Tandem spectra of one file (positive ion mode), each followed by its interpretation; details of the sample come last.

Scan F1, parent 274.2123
131.0810 100 C5H11N2O2+
86.0594 62 C4H8NO+
114.0546 41 C5H8NO2+
274.2119 28 C13H28N3O3+ (precursor)
149.0916 19 C5H13N2O3+
257.1849 19 C13H25N2O3+
116.0702 18 C5H10NO2+
70.0645 14 C4H8N+
130.0973 14 C5H12N3O+
113.0704 13 C5H9N2O+
85.0755 11 C4H9N2+
115.0865 7 C5H11N2O+
127.1115 5 C8H15O+
132.0836 5
Annotation: Composition C13H28N3O3+; not identified further. RT 316 s.

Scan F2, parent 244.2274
198.2216 100 C13H28N+
244.2271 18 C14H30NO2+ (precursor)
199.2254 12
120.0805 5
83.0851 4
154.0736 2
Annotation: Likely formula C14H29NO2 ([M+H]+, ion C14H30NO2+). Likely class: Carboxylic acids and derivatives. RT 522 s.

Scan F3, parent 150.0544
150.0546 100 C8H8NO2+ (precursor)
104.0488 13 C7H6N+
77.0382 7 C6H5+
122.0588 6 C7H8NO+
94.0650 5 C6H8N+
Annotation: Composition C8H8NO2+; not identified further. RT 756 s.

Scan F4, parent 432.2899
432.2889 100 C29H38NO2+ (precursor)
134.0595 69 C8H8NO+
106.0648 39 C7H8N+
150.0543 18 C8H8NO2+
146.0959 11 C10H12N+
174.0909 10 C11H12NO+
159.1157 8 C12H15+
145.1002 6 C11H13+
160.1128 6
175.1112 5 C12H15O+
123.0799 5 C8H11O+
147.1152 5
135.0630 4
81.0694 4 C6H9+
Annotation: Precursor ion composition C29H38NO2+; no structure assigned. RT 757 s.

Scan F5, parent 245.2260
245.2252 100 C18H29+ (precursor)
95.0847 25 C7H11+
107.0849 24 C8H11+
119.0847 24 C9H11+
105.0691 20 C8H9+
133.1006 19 C10H13+
120.0801 18
175.1471 17 C13H19+
121.1005 16 C9H13+
109.1003 15 C8H13+
81.0693 15 C6H9+
147.1163 15 C11H15+
189.1633 14 C14H21+
93.0692 13 C7H9+
Annotation: The ion is best explained as C18H29+. RT 880 s.

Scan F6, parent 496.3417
150.0543 100 C8H8NO2+
478.3307 58 C31H44NO3+
134.0594 56 C8H8NO+
95.0849 33 C7H11+
479.3337 19
107.0845 12 C8H11+
418.3080 12 C29H40NO+
93.0699 11 C7H9+
81.0696 10 C6H9+
106.0650 10 C7H8N+
151.0582 9
109.1017 7 C8H13+
135.1163 6 C10H15+
161.1317 6 C12H17+
Annotation: Best ion formula, uncertain: C31H46NO4+. RT 883 s.

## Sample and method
Sample origin: Burkholderia
Mass spectrometer: impact
Preparation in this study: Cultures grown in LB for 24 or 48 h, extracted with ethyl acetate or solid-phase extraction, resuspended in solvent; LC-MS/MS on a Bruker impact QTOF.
Time: 48 h
Medium: LB
Extract: ethyl acetate
Strain: Burkholderia thailandensis E264
Project: Burkholderia trimethoprim LB
Tags: Burkholderia, Trimethoprim
Accession: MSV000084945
